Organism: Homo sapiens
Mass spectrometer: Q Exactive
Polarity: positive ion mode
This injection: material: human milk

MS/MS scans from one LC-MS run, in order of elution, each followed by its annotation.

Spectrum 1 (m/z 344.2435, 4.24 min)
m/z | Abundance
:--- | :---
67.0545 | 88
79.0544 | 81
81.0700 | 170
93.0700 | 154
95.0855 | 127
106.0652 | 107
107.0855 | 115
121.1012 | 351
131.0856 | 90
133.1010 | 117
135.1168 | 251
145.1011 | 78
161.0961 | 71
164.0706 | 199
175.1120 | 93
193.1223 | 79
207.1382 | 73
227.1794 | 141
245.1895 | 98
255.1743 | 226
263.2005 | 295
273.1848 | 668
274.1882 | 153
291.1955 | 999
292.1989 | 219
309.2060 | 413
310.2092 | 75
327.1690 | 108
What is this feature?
Likely formula C18H30O5 ([M+NH4]+, ion C18H34NO5+).
Peak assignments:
- 67.0545 C5H7+
- 79.0544 C6H7+
- 81.0700 C6H9+
- 93.0700 C7H9+
- 95.0855 C7H11+
- 107.0855 C8H11+
- 121.1012 C9H13+
- 131.0856 C10H11+
- 133.1010 C10H13+
- 135.1168 C10H15+
- 145.1011 C11H13+
- 161.0961 C11H13O+
- 164.0706 C9H10NO2+
- 175.1120 C12H15O+
- 227.1794 C17H23+
- 245.1895 C17H25O+ (CH9NO4 lost)
- 255.1743 C18H23O+ (H11NO4 lost)
- 263.2005 C17H27O2+ (CH7NO3 lost)
- 273.1848 C18H25O2+ (H9NO3 lost)
- 291.1955 C18H27O3+ (2 H2O + NH3 lost)
- 309.2060 C18H29O4+ (H2O + NH3 lost)

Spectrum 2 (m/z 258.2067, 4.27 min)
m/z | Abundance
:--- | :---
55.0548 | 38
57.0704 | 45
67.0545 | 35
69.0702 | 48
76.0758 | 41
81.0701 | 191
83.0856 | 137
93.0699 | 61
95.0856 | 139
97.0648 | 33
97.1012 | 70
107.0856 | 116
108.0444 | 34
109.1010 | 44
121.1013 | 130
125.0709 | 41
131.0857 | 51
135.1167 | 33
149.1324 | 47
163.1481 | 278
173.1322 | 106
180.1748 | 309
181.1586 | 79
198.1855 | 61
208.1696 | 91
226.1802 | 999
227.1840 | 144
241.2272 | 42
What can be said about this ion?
Likely formula C14H27NO3 ([M+H]+, ion C14H28NO3+). Likely class: Fatty Acyls.
Peak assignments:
- 57.0704 C4H9+
- 69.0702 C5H9+
- 76.0758 C3H10NO+
- 81.0701 C6H9+
- 83.0856 C6H11+
- 93.0699 C7H9+
- 95.0856 C7H11+
- 97.1012 C7H13+
- 107.0856 C8H11+
- 109.1010 C8H13+
- 121.1013 C9H13+
- 131.0857 C10H11+
- 149.1324 C11H17+
- 163.1481 C12H19+ (C2H9NO3 lost)
- 173.1322 C13H17+ (CH11NO3 lost)
- 180.1748 C12H22N+ (C2H6O3 lost)
- 181.1586 C12H21O+ (C2H7NO2 lost)
- 198.1855 C12H24NO+ (C2H4O2 lost)
- 208.1696 C13H22NO+ (CH6O2 lost)
- 226.1802 C13H24NO2+ (CH4O lost)
Structure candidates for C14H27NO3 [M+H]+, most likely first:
- COC(=O)CCCCCCCCCCCC(N)=O (in silico) (9%)
- 14-amino-14-oxotetradecanoic acid, NC(=O)CCCCCCCCCCCCC(=O)O (in silico) (3%)
- none of these (88%)

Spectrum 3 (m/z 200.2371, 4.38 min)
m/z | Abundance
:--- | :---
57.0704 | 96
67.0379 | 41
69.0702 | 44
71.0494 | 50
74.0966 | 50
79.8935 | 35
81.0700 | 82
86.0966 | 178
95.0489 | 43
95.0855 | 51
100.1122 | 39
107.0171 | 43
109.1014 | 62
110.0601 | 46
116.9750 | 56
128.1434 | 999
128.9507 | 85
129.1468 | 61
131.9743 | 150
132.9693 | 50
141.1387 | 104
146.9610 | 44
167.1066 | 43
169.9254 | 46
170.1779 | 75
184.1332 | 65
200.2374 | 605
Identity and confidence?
The ion is C13H30N+.
Peak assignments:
- 57.0704 C4H9+
- 69.0702 C5H9+
- 74.0966 C4H12N+
- 86.0966 C5H12N+
- 128.1434 C8H18N+ (C5H12 lost)
- 200.2374 C13H30N+ precursor

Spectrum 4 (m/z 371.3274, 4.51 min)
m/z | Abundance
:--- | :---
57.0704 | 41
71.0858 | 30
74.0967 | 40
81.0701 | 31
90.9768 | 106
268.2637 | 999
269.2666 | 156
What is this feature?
Formula C21H43N2O3, ion [M]+. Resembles Myristamidopropyl betaine (CCCCCCCCCCCCCC(=O)NCCC[N+](C)(C)CC(=O)O) but not peak for peak; possibly an isomer. The spectrum does not place double bonds or branches.
Peak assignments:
- 57.0704 C4H9+
- 71.0858 C5H11+
- 81.0701 C6H9+
- 268.2637 C17H34NO+

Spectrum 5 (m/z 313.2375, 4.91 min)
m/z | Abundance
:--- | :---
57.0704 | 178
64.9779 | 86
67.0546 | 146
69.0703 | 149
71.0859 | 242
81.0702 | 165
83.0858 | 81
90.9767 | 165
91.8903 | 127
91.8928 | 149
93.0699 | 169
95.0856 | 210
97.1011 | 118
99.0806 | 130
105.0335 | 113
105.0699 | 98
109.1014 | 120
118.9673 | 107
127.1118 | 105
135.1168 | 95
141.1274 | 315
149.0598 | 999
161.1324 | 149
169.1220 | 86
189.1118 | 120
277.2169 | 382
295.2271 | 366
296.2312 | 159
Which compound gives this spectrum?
Likely formula C18H32O4 ([M+H]+, ion C18H33O4+).
Peak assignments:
- 57.0704 C4H9+
- 67.0546 C5H7+
- 69.0703 C5H9+
- 71.0859 C5H11+
- 81.0702 C6H9+
- 83.0858 C6H11+
- 93.0699 C7H9+
- 95.0856 C7H11+
- 97.1011 C7H13+
- 99.0806 C6H11O+
- 105.0335 C7H5O+
- 105.0699 C8H9+
- 109.1014 C8H13+
- 127.1118 C8H15O+
- 135.1168 C10H15+
- 141.1274 C9H17O+
- 149.0598 C9H9O2+
- 161.1324 C12H17+
- 169.1220 C10H17O2+
- 189.1118 C9H17O4+
- 277.2169 C18H29O2+ (2 H2O lost)
- 295.2271 C18H31O3+ (H2O lost)

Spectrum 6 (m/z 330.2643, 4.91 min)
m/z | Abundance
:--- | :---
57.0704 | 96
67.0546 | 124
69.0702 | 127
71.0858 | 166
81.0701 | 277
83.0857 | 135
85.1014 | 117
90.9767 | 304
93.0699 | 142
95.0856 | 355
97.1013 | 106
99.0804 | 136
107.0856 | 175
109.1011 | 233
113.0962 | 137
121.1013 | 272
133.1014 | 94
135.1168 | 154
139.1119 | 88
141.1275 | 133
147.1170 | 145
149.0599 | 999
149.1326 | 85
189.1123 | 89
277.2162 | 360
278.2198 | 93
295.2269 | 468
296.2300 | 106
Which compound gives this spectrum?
The ion is C18H36NO4+.
Peak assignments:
- 57.0704 C4H9+
- 67.0546 C5H7+
- 69.0702 C5H9+
- 71.0858 C5H11+
- 81.0701 C6H9+
- 83.0857 C6H11+
- 85.1014 C6H13+
- 93.0699 C7H9+
- 95.0856 C7H11+
- 97.1013 C7H13+
- 99.0804 C6H11O+
- 107.0856 C8H11+
- 109.1011 C8H13+
- 113.0962 C7H13O+
- 121.1013 C9H13+
- 133.1014 C10H13+
- 135.1168 C10H15+
- 139.1119 C9H15O+
- 141.1275 C9H17O+
- 147.1170 C11H15+
- 149.0599 C9H9O2+
- 149.1326 C11H17+
- 189.1123 C9H17O4+
- 277.2162 C18H29O2+ (2 H2O + NH3 lost)
- 295.2269 C18H31O3+ (H2O + NH3 lost)

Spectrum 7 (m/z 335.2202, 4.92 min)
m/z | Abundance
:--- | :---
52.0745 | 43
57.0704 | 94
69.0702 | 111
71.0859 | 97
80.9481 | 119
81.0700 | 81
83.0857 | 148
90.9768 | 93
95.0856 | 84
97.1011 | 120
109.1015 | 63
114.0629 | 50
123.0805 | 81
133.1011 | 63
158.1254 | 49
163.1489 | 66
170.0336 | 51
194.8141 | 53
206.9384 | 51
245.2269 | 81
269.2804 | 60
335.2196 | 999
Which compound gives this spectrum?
The ion is C18H32NaO4+. Another ion of the same compound would help confirm this.
Peak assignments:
- 57.0704 C4H9+
- 69.0702 C5H9+
- 71.0859 C5H11+
- 81.0700 C6H9+
- 83.0857 C6H11+
- 95.0856 C7H11+
- 97.1011 C7H13+
- 109.1015 C8H13+
- 123.0805 C8H11O+
- 133.1011 C10H13+
- 163.1489 C12H19+
- 335.2196 C18H32NaO4+ precursor

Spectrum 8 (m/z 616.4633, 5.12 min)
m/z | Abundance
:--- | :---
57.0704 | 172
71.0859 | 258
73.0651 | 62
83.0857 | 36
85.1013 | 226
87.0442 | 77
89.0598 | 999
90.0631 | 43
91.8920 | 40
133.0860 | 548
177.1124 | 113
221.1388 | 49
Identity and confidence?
Likely formula C30H62O11 ([M+NH4]+, ion C30H66NO11+). Likely class: Organooxygen compounds.
Peak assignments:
- 57.0704 C4H9+
- 71.0859 C5H11+
- 73.0651 C4H9O+
- 85.1013 C6H13+
- 87.0442 C4H7O2+
- 89.0598 C4H9O2+
- 133.0860 C6H13O3+
- 177.1124 C8H17O4+
- 221.1388 C10H21O5+
Structure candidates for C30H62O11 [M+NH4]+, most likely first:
- CCCCCCCCCCOCCOCCOCCOCCOCCOCCOCCOCCOCCOCCO (46%)
- none of these (54%)

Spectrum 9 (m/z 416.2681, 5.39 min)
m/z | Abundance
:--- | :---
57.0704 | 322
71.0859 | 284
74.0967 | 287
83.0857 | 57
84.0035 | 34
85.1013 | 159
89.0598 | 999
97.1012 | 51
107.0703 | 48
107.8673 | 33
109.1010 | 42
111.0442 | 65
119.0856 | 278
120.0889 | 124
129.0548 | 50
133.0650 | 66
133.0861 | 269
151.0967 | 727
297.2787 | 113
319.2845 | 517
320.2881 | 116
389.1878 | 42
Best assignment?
The ion is C18H42NO7S+. Likely class: Organic sulfuric acids and derivatives.
Peak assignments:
- 57.0704 C4H9+
- 71.0859 C5H11+
- 83.0857 C6H11+
- 85.1013 C6H13+
- 89.0598 C4H9O2+
- 97.1012 C7H13+
- 107.0703 C4H11O3+
- 109.1010 C8H13+
- 111.0442 C6H7O2+
- 119.0856 C9H11+
- 129.0548 C6H9O3+
- 133.0650 C9H9O+
- 133.0861 C6H13O3+
- 151.0967 C6H15O4+
- 319.2845 C18H39O4+ (H3NO3S lost)

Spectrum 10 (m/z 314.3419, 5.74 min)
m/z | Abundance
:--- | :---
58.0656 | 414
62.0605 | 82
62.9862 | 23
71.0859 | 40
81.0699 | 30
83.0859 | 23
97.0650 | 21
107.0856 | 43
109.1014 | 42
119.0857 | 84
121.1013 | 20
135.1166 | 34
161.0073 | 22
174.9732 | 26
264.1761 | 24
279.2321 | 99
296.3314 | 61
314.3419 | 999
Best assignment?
Tentative composition C20H44NO+.
Peak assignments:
- 58.0656 C3H8N+
- 62.0605 C2H8NO+
- 71.0859 C5H11+
- 81.0699 C6H9+
- 83.0859 C6H11+
- 109.1014 C8H13+
- 296.3314 C20H42N+ (H2O lost)
- 314.3419 C20H44NO+ precursor

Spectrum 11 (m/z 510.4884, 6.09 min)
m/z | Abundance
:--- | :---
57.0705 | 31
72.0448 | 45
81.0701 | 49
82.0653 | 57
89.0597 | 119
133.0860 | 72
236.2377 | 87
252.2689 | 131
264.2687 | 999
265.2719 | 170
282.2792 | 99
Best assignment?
Level 3: Cer 18:1;O2/14:0 | C32H63NO3 | [M+H]+. Double-bond positions are not determined.
Peak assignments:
- 72.0448 C3H6NO+
- 81.0701 C6H9+
- 82.0653 C5H8N+
- 236.2377 C16H30N+
- 252.2689 C17H34N+
- 264.2687 C18H34N+
- 282.2792 C18H36NO+

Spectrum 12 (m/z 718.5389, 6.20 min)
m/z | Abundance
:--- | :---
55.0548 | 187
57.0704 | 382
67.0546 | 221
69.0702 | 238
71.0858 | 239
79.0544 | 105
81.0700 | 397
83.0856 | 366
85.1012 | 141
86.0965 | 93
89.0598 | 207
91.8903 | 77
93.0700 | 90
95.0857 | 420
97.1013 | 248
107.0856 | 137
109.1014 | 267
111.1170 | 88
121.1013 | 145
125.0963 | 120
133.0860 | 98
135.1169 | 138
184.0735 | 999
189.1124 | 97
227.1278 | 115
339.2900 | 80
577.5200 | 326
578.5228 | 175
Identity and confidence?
The ion is C39H77NO8P+. Likely class: Glycerophospholipids.
Peak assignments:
- 55.0548 C4H7+
- 57.0704 C4H9+
- 67.0546 C5H7+
- 69.0702 C5H9+
- 71.0858 C5H11+
- 79.0544 C6H7+
- 81.0700 C6H9+
- 83.0856 C6H11+
- 85.1012 C6H13+
- 86.0965 C5H12N+
- 93.0700 C7H9+
- 95.0857 C7H11+
- 97.1013 C7H13+
- 107.0856 C8H11+
- 109.1014 C8H13+
- 111.1170 C8H15+
- 121.1013 C9H13+
- 125.0963 C8H13O+
- 135.1169 C10H15+
- 184.0735 C5H15NO4P+
- 189.1124 C9H17O4+
- 227.1278 C12H19O4+
- 339.2900 C21H39O3+
- 577.5200 C37H69O4+

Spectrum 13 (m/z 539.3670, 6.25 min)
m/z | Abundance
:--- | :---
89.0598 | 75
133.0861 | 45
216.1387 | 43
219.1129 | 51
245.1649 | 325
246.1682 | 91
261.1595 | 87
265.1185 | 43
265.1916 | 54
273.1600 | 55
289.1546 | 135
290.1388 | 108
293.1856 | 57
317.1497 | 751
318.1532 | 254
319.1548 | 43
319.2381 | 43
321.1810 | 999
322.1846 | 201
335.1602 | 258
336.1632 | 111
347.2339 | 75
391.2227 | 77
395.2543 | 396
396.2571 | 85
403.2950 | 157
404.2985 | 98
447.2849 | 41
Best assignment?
Not annotated.

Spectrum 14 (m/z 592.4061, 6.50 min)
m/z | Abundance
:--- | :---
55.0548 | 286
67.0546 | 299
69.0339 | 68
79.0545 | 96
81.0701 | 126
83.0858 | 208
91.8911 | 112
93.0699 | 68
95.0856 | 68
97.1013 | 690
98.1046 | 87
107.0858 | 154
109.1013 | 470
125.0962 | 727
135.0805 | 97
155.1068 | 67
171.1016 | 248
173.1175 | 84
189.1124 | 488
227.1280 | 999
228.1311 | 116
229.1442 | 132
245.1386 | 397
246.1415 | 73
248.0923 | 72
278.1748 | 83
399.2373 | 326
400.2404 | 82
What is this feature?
Likely formula C30H54O10 ([M+NH4]+, ion C30H58NO10+).
Peak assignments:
- 55.0548 C4H7+
- 67.0546 C5H7+
- 69.0339 C4H5O+
- 79.0545 C6H7+
- 81.0701 C6H9+
- 83.0858 C6H11+
- 93.0699 C7H9+
- 95.0856 C7H11+
- 97.1013 C7H13+
- 107.0858 C8H11+
- 109.1013 C8H13+
- 125.0962 C8H13O+
- 135.0805 C9H11O+
- 155.1068 C9H15O2+
- 171.1016 C9H15O3+
- 173.1175 C9H17O3+
- 189.1124 C9H17O4+
- 227.1280 C12H19O4+
- 229.1442 C12H21O4+
- 245.1386 C12H21O5+
- 248.0923 C13H14NO4+
- 278.1748 C16H24NO3+

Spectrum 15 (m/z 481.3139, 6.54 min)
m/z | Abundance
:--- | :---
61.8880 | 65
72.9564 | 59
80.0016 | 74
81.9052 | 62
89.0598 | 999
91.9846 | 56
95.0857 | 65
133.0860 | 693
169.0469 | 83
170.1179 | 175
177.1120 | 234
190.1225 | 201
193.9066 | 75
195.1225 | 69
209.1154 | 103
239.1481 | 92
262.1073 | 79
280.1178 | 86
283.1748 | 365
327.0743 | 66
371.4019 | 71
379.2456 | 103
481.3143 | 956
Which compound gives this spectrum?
Likely formula C25H46O7 ([M+Na]+, ion C25H46NaO7+). Another ion of the same compound would help confirm this.
Peak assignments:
- 95.0857 C7H11+
- 169.0469 C6H10NaO4+
- 195.1225 C8H19O5+
- 209.1154 C10H18NaO3+
- 239.1481 C10H23O6+
- 283.1748 C12H27O7+
- 379.2456 C20H36NaO5+
- 481.3143 C25H46NaO7+ precursor

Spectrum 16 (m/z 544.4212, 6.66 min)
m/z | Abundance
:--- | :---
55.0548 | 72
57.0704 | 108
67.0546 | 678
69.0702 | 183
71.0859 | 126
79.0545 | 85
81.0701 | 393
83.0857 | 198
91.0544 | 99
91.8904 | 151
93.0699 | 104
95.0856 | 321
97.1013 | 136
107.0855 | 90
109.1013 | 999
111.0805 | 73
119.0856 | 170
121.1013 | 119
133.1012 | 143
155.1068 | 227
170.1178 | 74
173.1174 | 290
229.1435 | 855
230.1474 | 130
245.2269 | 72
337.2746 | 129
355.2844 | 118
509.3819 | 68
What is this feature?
Likely formula C30H54O7 ([M+NH4]+, ion C30H58NO7+).
Peak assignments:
- 55.0548 C4H7+
- 57.0704 C4H9+
- 67.0546 C5H7+
- 69.0702 C5H9+
- 71.0859 C5H11+
- 79.0545 C6H7+
- 81.0701 C6H9+
- 83.0857 C6H11+
- 91.0544 C7H7+
- 93.0699 C7H9+
- 95.0856 C7H11+
- 97.1013 C7H13+
- 107.0855 C8H11+
- 109.1013 C8H13+
- 111.0805 C7H11O+
- 119.0856 C9H11+
- 121.1013 C9H13+
- 133.1012 C10H13+
- 155.1068 C9H15O2+
- 170.1178 C9H16NO2+
- 173.1174 C9H17O3+
- 229.1435 C12H21O4+
- 245.2269 C18H29+
- 337.2746 C21H37O3+
- 355.2844 C21H39O4+

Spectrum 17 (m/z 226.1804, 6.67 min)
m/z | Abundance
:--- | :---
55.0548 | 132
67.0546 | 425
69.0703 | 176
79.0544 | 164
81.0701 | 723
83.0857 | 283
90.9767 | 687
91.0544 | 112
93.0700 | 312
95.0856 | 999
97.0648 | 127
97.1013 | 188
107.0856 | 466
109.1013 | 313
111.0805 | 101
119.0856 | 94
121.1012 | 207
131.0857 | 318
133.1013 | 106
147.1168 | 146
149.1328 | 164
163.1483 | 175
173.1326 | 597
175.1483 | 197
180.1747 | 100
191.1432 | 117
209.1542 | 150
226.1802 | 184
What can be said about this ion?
The ion is C13H24NO2+.
Peak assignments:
- 55.0548 C4H7+
- 67.0546 C5H7+
- 69.0703 C5H9+
- 79.0544 C6H7+
- 81.0701 C6H9+
- 83.0857 C6H11+
- 91.0544 C7H7+
- 93.0700 C7H9+
- 95.0856 C7H11+
- 97.0648 C6H9O+
- 97.1013 C7H13+
- 107.0856 C8H11+
- 109.1013 C8H13+
- 111.0805 C7H11O+
- 119.0856 C9H11+
- 121.1012 C9H13+
- 131.0857 C10H11+ (C3H13NO2 lost)
- 133.1013 C10H13+ (C3H11NO2 lost)
- 147.1168 C11H15+ (C2H9NO2 lost)
- 149.1328 C11H17+ (C2H7NO2 lost)
- 163.1483 C12H19+ (CH5NO2 lost)
- 173.1326 C13H17+ (2 H2O + NH3 lost)
- 180.1747 C12H22N+ (CH2O2 lost)
- 191.1432 C13H19O+ (H2O + NH3 lost)
- 209.1542 C13H21O2+ (NH3 lost)
- 226.1802 C13H24NO2+ precursor

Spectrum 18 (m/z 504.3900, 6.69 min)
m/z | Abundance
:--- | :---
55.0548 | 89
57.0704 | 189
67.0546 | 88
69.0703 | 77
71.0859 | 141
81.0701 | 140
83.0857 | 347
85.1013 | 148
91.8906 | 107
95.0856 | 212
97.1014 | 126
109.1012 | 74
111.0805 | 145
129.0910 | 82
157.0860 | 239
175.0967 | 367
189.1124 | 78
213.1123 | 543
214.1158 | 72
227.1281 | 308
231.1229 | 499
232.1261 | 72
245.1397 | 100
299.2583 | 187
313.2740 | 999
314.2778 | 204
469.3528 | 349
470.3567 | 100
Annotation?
Likely formula C27H50O7 ([M+NH4]+, ion C27H54NO7+).
Peak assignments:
- 55.0548 C4H7+
- 57.0704 C4H9+
- 67.0546 C5H7+
- 69.0703 C5H9+
- 71.0859 C5H11+
- 81.0701 C6H9+
- 83.0857 C6H11+
- 85.1013 C6H13+
- 95.0856 C7H11+
- 97.1014 C7H13+
- 109.1012 C8H13+
- 111.0805 C7H11O+
- 129.0910 C7H13O2+
- 157.0860 C8H13O3+
- 175.0967 C8H15O4+
- 189.1124 C9H17O4+
- 213.1123 C11H17O4+
- 227.1281 C12H19O4+
- 231.1229 C11H19O5+
- 299.2583 C18H35O3+
- 313.2740 C19H37O3+
- 469.3528 C27H49O6+ (H2O + NH3 lost)

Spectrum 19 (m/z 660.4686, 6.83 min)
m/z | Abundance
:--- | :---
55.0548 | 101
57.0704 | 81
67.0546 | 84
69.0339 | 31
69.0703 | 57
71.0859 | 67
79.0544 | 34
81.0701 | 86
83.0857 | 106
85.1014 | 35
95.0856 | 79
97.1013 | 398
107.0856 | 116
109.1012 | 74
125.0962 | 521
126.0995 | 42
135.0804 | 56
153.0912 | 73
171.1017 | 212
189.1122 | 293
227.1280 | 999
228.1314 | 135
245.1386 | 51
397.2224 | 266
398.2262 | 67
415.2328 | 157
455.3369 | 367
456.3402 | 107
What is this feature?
Likely formula C35H62O10 ([M+NH4]+, ion C35H66NO10+).
Peak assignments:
- 55.0548 C4H7+
- 57.0704 C4H9+
- 67.0546 C5H7+
- 69.0703 C5H9+
- 71.0859 C5H11+
- 81.0701 C6H9+
- 83.0857 C6H11+
- 95.0856 C7H11+
- 97.1013 C7H13+
- 107.0856 C8H11+
- 109.1012 C8H13+
- 125.0962 C8H13O+
- 135.0804 C9H11O+
- 153.0912 C9H13O2+
- 171.1017 C9H15O3+
- 189.1122 C9H17O4+
- 227.1280 C12H19O4+
- 245.1386 C12H21O5+
- 415.2328 C21H35O8+
- 455.3369 C26H47O6+

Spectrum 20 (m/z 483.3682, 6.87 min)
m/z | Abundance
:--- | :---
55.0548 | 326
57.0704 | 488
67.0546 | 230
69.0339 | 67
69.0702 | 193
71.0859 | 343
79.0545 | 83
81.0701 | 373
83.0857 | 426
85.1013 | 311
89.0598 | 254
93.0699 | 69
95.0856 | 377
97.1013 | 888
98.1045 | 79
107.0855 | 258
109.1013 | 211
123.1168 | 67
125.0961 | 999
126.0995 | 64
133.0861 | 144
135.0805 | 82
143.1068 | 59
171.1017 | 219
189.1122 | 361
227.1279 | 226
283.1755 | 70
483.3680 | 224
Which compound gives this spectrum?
Precursor ion composition C28H51O6+; no structure assigned.
Peak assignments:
- 55.0548 C4H7+
- 57.0704 C4H9+
- 67.0546 C5H7+
- 69.0339 C4H5O+
- 69.0702 C5H9+
- 71.0859 C5H11+
- 79.0545 C6H7+
- 81.0701 C6H9+
- 83.0857 C6H11+
- 85.1013 C6H13+
- 93.0699 C7H9+
- 95.0856 C7H11+
- 97.1013 C7H13+
- 107.0855 C8H11+
- 109.1013 C8H13+
- 123.1168 C9H15+
- 125.0961 C8H13O+
- 135.0805 C9H11O+
- 143.1068 C8H15O2+
- 171.1017 C9H15O3+
- 189.1122 C9H17O4+
- 227.1279 C12H19O4+
- 483.3680 C28H51O6+ precursor
